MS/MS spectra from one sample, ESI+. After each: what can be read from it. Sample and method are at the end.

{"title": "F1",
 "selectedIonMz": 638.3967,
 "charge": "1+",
 "ions": [[89.0599, 100, "C4H9O2+"], [133.0862, 72, "C6H13O3+"], [177.1121, 18, "C8H17O4+"], [87.0443, 12, "C4H7O2+"], [101.0598, 10, "C5H9O2+"], [145.0862, 10, "C7H13O3+"], [107.0495, 9, "C7H7O+"], [230.1185, 9, "C14H16NO2+"], [84.0810, 6], [124.0761, 6], [447.3481, 5], [283.1747, 3], [621.3677, 3], [221.1394, 3]]}
Call: C27H60NO15+; most likely C27H56O15 as [M+NH4]+. No structure assigned. Likely class: Glycerolipids. (p = 0.93). RT = 4.4 min.
Structure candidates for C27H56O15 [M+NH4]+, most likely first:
0.11 OCCOCCOCCOCCOCCOCCOCCOCCOCCOCCOCCOCOCCOCCO
0.10 OCCOCCOCCOCCOCCOCCOCC(O)COCCOCCOCCOCCOCCOCCO (in silico)
0.79 none of these

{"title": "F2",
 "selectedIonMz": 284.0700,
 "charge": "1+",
 "ions": [[225.0876, 100, "C10H13N2O4+"], [167.0276, 86, "C7H7N2OS+"], [136.0395, 61, "C7H6NO2+"], [140.0167, 53, "C6H6NOS+"], [284.0700, 45, "C11H14N3O4S+ precursor"], [110.0603, 37, "C6H8NO+"], [90.0551, 33, "C3H8NO2+"], [156.0658, 31, "C7H10NO3+"], [195.0225, 28, "C8H7N2O2S+"], [257.0592, 26, "C10H13N2O4S+"], [108.0447, 25, "C6H6NO+"], [113.0170, 25, "C4H5N2S+"], [231.1382, 18], [261.0646, 17]]}
Call: C11H14N3O4S+; most likely C11H13N3O4S as [M+H]+. No structure assigned. Likely class: Carboxylic acids and derivatives. (p = 0.95). RT = 4.6 min

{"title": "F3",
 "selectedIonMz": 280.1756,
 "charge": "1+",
 "ions": [[245.1385, 100, "C12H21O5+"], [111.0441, 39, "C6H7O2+"], [187.0966, 37, "C9H15O4+"], [129.0547, 20, "C6H9O3+"], [101.0598, 18, "C5H9O2+"], [169.0861, 10, "C9H13O3+"], [147.0653, 7, "C6H11O4+"], [83.0493, 5, "C5H7O+"], [227.1281, 3]]}
Call: The ion is C12H26NO6+. Likely class: Fatty Acyls. (p = 0.96). RT = 4.7 min

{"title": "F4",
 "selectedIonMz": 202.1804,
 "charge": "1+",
 "ions": [[202.1803, 100, "C11H24NO2+ precursor"], [184.1699, 46, "C11H22NO+"], [166.1593, 25, "C11H20N+"], [149.1328, 20, "C11H17+"], [156.1750, 17, "C10H22N+"], [100.0758, 14, "C5H10NO+"], [83.0858, 14, "C6H11+"], [81.0702, 12, "C6H9+"], [93.0700, 12, "C7H9+"], [141.1276, 10, "C9H17O+"], [107.0857, 9, "C8H11+"], [99.0806, 8, "C6H11O+"], [167.1433, 7, "C11H19O+"], [97.1014, 6, "C7H13+"]]}
Call: C11H24NO2+; most likely C11H23NO2 as [M+H]+. No structure assigned. (p = 0.88). RT = 4.8 min

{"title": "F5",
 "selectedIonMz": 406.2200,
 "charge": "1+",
 "ions": [[107.0260, 100, "C4H8ClO+"], [89.0599, 97, "C4H9O2+"], [133.0862, 75, "C6H13O3+"], [151.0522, 70, "C6H12ClO2+"], [195.0788, 47, "C8H16ClO3+"], [389.1978, 37], [406.2197, 35, "C16H37ClNO8+ precursor"], [177.1126, 18, "C8H17O4+"], [311.1127, 15], [293.1030, 13], [325.1280, 12], [339.1083, 12], [388.1822, 10], [167.0704, 9, "C9H11O3+"]]}
Call: C16H37ClNO8+; most likely C16H33ClO8 as [M+NH4]+. No structure assigned. Likely class: Organooxygen compounds. (p = 0.95). RT = 5.1 min.
Structure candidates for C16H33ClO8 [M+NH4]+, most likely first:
0.47 OCCOCCOCCOCCOCCOCCOCCOCCCl
0.53 none of these

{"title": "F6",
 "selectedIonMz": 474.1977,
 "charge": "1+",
 "ions": [[89.0599, 100, "C4H9O2+"], [133.0862, 51, "C6H13O3+"], [87.0443, 16, "C4H7O2+"], [101.0598, 13, "C5H9O2+"], [361.1289, 13, "C19H21O7+"], [439.1628, 12], [177.1125, 12, "C8H17O4+"], [407.1330, 12], [379.1420, 11], [447.3461, 11], [393.1586, 9], [421.1469, 9], [333.1340, 9, "C18H21O6+"], [301.1073, 9]]}
Call: C21H32NO11+; most likely C21H28O11 as [M+NH4]+. No structure assigned. (p = 0.90). RT = 5.1 min

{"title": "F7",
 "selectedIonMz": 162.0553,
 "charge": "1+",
 "ions": [[162.0553, 100, "C9H8NO2+ precursor"], [106.0653, 29, "C7H8N+"], [134.0602, 24, "C8H8NO+"], [137.0473, 13, "C7H7NO2+•"], [79.0545, 6, "C6H7+"], [133.0525, 2], [119.0367, 2], [105.0337, 2, "C7H5O+"], [147.0315, 2], [116.0495, 1, "C8H6N+"], [107.0493, 1], [144.0449, 1], [92.0259, 1]]}
Call: The ion is C9H8NO2+. (p = 1.00). RT = 5.4 min.
Structure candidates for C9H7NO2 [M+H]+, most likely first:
0.41 1-Methylisatin, CN1C(=O)C(=O)c2ccccc21
0.03 Cn1c2occc2c2ccoc21
0.56 none of these

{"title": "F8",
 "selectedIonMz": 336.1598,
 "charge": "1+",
 "ions": [[107.0493, 100, "C7H7O+"], [213.0914, 87, "C14H13O2+"], [124.0759, 46, "C7H10NO+"], [119.0493, 38, "C8H7O+"], [137.0598, 11, "C8H9O2+"], [230.1179, 10, "C14H16NO2+"], [304.1185, 6], [91.0542, 5, "C7H7+"], [304.1553, 5], [318.1725, 4], [276.1253, 4], [319.1539, 4], [318.1350, 3], [185.0955, 3]]}
Call: The ion is C21H22NO3+. (p = 1.00). RT = 5.9 min

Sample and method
Source given for the study: environmental samples
Acquired on: Q Exactive
This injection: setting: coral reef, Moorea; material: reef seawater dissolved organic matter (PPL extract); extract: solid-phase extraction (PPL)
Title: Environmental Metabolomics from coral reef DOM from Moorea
